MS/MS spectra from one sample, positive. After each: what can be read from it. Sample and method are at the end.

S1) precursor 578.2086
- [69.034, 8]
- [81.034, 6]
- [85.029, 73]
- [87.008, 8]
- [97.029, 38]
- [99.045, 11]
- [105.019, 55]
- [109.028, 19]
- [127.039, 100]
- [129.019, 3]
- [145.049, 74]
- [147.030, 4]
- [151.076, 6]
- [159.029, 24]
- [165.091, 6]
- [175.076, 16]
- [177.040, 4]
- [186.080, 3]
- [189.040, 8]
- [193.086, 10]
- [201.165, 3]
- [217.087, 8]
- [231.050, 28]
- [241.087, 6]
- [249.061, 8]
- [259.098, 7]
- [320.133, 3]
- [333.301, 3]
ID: Main product ions: 231.050 C9H11O7+, 145.049 C6H9O4+, 127.039 C6H7O3+, 105.019 C3H5O4+, 97.029 C5H5O2+, 85.029 C4H5O2+. Ion C24H36NO15+, likely [M+NH4]+ of C24H32O15; structure open. Confidence 0.99. Retention 4.4 min.

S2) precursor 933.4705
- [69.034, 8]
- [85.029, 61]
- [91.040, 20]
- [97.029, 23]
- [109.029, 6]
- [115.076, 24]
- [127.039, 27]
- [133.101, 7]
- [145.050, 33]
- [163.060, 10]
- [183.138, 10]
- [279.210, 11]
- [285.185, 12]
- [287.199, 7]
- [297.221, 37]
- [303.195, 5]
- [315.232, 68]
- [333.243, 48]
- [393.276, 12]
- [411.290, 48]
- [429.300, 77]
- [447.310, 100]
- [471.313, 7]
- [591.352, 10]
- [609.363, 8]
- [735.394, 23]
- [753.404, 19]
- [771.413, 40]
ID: Main product ions: 447.310 C27H43O5+, 429.300 C27H41O4+, 315.232 C21H31O2+. Ion C45H73O20+, likely [M+H]+ of C45H72O20; structure open. Confidence 0.94. Retention 4.2 min.

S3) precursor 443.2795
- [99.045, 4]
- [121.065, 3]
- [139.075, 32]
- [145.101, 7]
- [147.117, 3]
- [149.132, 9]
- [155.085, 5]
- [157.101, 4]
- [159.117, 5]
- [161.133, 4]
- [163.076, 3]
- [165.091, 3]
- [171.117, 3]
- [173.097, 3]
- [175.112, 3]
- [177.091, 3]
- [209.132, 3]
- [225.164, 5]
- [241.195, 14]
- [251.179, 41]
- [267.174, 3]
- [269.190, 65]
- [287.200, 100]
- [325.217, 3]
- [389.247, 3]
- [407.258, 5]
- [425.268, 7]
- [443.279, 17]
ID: Fragment formulas: 287.200 C19H27O2+, 269.190 C19H25O+, 251.179 C19H23+, 241.195 C18H25+, 149.132 C11H17+, 139.075 C8H11O2+. Ion formula C27H39O5+; adduct and structure open. Confidence 1.00. Retention 4.6 min.

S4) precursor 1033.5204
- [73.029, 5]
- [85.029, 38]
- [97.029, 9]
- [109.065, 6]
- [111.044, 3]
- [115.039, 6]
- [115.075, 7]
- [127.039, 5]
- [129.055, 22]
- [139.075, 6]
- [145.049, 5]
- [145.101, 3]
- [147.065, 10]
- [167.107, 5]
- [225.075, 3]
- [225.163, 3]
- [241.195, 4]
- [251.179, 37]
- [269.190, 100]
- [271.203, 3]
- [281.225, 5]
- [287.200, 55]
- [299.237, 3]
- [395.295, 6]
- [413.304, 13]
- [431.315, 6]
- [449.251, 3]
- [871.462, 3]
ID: Ion formula C50H81O22+; adduct and structure open. Class: Steroids and steroid derivatives. Confidence 1.00. Retention 4.5 min.

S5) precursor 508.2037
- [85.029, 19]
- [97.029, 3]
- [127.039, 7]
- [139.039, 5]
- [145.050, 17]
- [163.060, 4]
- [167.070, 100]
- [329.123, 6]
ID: Peaks explained: 329.123 C15H21O8+, 167.070 C9H11O3+, 163.060 C6H11O5+, 145.050 C6H9O4+, 127.039 C6H7O3+, 85.029 C4H5O2+. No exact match. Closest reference: Orcinol gentiobioside, Cc1cc(O)cc(OC2OC(COC3OC(CO)C(O)C(O)C3O)C(O)C(O)C2O)c1 ([M+NH4]+ 466.1919), shifted by +42.0106 (+C2H2O). (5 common, 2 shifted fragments) Ion C21H34NO13+, neutral C21H30O13. The link is tentative. Retention 4.1 min.

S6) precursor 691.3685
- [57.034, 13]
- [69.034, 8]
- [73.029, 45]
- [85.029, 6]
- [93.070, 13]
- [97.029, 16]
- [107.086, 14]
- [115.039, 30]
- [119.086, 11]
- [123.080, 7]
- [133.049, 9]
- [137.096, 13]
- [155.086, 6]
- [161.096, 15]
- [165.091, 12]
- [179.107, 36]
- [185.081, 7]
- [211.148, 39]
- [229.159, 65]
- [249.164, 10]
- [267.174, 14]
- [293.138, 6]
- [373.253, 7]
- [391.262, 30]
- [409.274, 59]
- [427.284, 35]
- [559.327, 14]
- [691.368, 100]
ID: Ion formula C37H55O12+; adduct and structure open. Class: Steroids and steroid derivatives. Confidence 0.99. Retention 4.8 min.

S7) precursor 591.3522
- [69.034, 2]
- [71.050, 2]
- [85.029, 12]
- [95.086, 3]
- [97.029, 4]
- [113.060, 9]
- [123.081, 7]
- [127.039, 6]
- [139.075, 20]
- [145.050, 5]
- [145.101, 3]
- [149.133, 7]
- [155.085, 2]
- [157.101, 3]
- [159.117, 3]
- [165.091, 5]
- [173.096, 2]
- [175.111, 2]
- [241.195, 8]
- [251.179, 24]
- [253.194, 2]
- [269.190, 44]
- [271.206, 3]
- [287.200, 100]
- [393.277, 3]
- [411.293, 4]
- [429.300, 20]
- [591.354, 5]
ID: Peaks explained: 287.200 C19H27O2+, 269.190 C19H25O+, 251.179 C19H23+, 139.075 C8H11O2+. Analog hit: (1beta,3beta,9xi,11alpha,14xi)-1,3,11-Trihydroxyfurosta-5,20(22),25-trien-27-yl beta-D-glucopyranoside | C=C(CCC1=C(C)C2C(CC3C4CC=C5CC(O)CC(O)C5(C)C4C(O)CC32C)O1)COC1OC(CO)C(O)C(O)C1O | [M+H]+ | delta -15.9949 | -O. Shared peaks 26, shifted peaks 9. Formula C33H50O9, [M+H]+. The link is tentative. Retention 4.6 min.

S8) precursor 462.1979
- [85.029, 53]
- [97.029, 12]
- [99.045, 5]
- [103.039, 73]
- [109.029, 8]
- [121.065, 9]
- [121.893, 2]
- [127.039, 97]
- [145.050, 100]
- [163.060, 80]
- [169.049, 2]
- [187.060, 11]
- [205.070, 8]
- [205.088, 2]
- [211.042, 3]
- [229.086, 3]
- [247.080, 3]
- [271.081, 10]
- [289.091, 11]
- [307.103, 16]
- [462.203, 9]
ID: Ion C20H32NO11+, likely [M+NH4]+ of C20H28O11; structure open. Confidence 1.00. Retention 4.1 min.
Ranked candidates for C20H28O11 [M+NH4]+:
CC(O)(CC(=O)O)CC(=O)OCC1OC(OCCc2ccc(O)cc2)C(O)C(O)C1O (in silico): 19%
something else: 81%

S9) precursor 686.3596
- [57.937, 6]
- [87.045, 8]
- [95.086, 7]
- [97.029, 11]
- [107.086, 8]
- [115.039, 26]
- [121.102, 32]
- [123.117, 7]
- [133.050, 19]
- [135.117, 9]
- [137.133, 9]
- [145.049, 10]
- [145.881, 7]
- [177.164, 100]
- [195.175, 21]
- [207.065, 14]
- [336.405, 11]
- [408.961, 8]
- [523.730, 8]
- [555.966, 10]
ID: Ion C30H56NO16+, likely [M+NH4]+ of C30H52O16; structure open. Confidence 0.97. Retention 4.1 min.

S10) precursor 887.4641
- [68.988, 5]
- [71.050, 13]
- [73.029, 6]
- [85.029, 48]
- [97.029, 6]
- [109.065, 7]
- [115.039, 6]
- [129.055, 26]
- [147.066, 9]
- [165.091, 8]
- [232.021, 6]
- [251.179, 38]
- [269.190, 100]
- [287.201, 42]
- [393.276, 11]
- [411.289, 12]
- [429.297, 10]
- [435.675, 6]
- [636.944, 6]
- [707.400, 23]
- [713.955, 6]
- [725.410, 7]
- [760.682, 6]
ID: Peaks explained: 287.201 C19H27O2+, 269.190 C19H25O+, 85.029 C4H5O2+. Ion C44H71O18+, likely [M+H]+ of C44H70O18; structure open. Class: Steroids and steroid derivatives. Confidence 0.95. Retention 4.6 min.

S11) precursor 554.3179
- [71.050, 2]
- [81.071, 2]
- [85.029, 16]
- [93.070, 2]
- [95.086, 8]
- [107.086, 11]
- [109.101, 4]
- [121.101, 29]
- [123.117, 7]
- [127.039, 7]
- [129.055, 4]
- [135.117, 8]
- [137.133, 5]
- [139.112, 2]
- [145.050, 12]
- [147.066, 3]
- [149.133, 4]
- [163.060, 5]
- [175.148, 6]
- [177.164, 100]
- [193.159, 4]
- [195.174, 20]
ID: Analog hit: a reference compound | CC(O)C=CC1C(C)CC(OC2OC(COC3OCC(O)(CO)C3O)C(O)C(O)C2O)CC1(C)C | [M+NH4]+ | delta +30.0106 | +CH2O. (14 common, 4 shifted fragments) Formula C25H44O12, [M+NH4]+. The scaffold is a hypothesis. Retention 4.2 min.

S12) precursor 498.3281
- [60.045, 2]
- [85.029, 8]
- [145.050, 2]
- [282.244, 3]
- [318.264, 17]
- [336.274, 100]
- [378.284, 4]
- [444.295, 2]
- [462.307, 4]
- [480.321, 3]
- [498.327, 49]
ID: Ion C23H48NO10+, likely [M+H]+ of C23H47NO10; structure open. Class: Fatty Acyls. Confidence 0.95. Retention 4.3 min.

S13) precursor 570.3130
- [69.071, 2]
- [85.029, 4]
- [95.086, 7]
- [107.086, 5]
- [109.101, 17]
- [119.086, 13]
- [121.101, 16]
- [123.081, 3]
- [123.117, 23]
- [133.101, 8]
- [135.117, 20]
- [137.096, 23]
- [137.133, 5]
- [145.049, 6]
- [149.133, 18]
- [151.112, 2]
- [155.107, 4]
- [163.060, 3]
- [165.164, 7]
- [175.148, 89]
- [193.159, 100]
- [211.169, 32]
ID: Ion C25H48NO13+, likely [M+NH4]+ of C25H44O13; structure open. Confidence 0.97. Retention 4.0 min.

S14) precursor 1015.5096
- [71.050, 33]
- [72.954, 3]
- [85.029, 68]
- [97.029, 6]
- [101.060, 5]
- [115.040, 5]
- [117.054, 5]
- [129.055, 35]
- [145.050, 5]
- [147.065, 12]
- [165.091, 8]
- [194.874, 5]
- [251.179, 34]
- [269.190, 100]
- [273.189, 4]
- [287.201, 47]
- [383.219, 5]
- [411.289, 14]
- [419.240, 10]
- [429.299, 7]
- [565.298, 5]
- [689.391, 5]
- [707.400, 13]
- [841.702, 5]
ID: Ion formula C50H79O21+; adduct and structure open. Class: Steroids and steroid derivatives. Confidence 0.97. Retention 4.6 min.

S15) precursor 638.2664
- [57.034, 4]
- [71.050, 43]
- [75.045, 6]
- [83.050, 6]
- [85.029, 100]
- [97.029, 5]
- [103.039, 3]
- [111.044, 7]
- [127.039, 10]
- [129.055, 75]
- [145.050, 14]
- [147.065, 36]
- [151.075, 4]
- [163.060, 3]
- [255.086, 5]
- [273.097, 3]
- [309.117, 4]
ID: Ion C27H44NO16+, likely [M+NH4]+ of C27H40O16; structure open. Confidence 0.99. Retention 4.0 min.

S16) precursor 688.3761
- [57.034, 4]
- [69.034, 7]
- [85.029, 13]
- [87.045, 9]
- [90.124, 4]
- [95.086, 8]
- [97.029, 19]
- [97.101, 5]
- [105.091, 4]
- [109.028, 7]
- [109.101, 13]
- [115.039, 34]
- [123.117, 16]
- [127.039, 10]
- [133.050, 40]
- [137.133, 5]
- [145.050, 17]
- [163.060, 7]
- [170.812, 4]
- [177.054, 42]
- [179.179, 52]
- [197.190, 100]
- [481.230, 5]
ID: Main product ions: 197.190 C13H25O+, 179.179 C13H23+, 177.054 C10H9O3+, 133.050 C5H9O4+, 115.039 C5H7O3+, 97.029 C5H5O2+. Ion C30H58NO16+, likely [M+NH4]+ of C30H54O16; structure open. Class: Prenol lipids. Confidence 0.97. Retention 4.3 min.

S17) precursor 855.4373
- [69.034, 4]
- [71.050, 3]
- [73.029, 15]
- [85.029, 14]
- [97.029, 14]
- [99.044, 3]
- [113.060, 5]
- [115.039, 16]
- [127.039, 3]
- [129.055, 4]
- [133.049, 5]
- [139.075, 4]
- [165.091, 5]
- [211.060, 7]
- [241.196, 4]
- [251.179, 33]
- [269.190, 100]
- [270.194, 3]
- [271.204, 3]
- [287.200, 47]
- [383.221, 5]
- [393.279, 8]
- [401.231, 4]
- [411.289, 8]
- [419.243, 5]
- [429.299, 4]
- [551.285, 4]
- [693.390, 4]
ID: Ion formula C43H67O17+; adduct and structure open. Class: Steroids and steroid derivatives. Confidence 0.95. Retention 4.6 min.

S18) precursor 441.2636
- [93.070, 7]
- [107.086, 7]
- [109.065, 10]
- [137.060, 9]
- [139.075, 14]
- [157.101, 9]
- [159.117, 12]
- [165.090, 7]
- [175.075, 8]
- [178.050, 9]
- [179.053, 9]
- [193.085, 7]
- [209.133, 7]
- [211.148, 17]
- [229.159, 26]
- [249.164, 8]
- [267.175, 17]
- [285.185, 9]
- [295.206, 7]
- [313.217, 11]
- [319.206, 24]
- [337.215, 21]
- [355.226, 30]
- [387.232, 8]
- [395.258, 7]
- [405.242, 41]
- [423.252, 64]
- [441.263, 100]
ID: Ion formula C27H37O5+; adduct and structure open. Confidence 0.96. Retention 4.7 min.

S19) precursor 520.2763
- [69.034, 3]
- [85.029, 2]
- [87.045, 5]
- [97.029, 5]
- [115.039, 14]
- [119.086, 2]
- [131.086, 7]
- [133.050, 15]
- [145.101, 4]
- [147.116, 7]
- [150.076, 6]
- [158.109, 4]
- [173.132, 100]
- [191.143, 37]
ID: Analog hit: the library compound | CC(C=CC1(O)C(C)CC(=O)CC1(C)C)OC1OC(COC2OCC(O)C(O)C2O)C(O)C(O)C1O | [M+NH4]+ | delta -18.0106 | -H2O. 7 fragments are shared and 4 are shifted. That gives C24H42NO11+. The link is tentative. Retention 4.4 min.

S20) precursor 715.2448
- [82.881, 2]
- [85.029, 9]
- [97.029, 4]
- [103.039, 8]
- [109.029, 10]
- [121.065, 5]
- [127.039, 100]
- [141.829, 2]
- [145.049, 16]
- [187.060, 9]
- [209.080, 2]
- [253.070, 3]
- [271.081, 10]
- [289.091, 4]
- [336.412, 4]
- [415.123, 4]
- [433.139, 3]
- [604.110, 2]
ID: Peaks explained: 271.081 C12H15O7+, 145.049 C6H9O4+, 127.039 C6H7O3+, 109.029 C6H5O2+. Ion formula probably C32H43O18+. Confidence 0.80. Retention 4.1 min.

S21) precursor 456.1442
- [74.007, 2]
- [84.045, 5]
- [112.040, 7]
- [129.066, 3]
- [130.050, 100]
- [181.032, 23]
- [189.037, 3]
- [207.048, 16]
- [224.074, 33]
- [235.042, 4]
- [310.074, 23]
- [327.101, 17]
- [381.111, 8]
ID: Ion C19H26N3O8S+, likely [M+H]+ of C19H25N3O8S; structure open. Class: Carboxylic acids and derivatives. Confidence 0.99. Retention 4.2 min.
Ranked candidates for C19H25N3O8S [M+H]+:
CC=Cc1ccc(O)c(O)c1SCC(NC(=O)CCC(N)C(=O)O)C(=O)NCC(=O)O (in silico): 6%
C=CCc1cc(O)c(O)c(SCC(NC(=O)CCC(N)C(=O)O)C(=O)NCC(=O)O)c1 (in silico): 6%
something else: 88%

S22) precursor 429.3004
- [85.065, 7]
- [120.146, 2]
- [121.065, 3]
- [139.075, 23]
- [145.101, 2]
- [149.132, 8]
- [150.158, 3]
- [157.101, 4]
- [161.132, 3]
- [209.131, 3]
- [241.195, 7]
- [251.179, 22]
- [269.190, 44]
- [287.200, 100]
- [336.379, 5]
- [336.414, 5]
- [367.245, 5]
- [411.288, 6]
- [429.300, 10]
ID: Ion formula C27H41O4+; adduct and structure open. Confidence 1.00. Retention 4.4 min.

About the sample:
Species: Sansevieria cylindrica
Instrument: Orbitrap Fusion
Study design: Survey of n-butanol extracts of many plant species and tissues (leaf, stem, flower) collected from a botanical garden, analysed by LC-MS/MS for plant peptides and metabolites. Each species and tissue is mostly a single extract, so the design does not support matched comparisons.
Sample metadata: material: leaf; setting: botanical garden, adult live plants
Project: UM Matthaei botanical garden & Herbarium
Tags: Plant peptides
MassIVE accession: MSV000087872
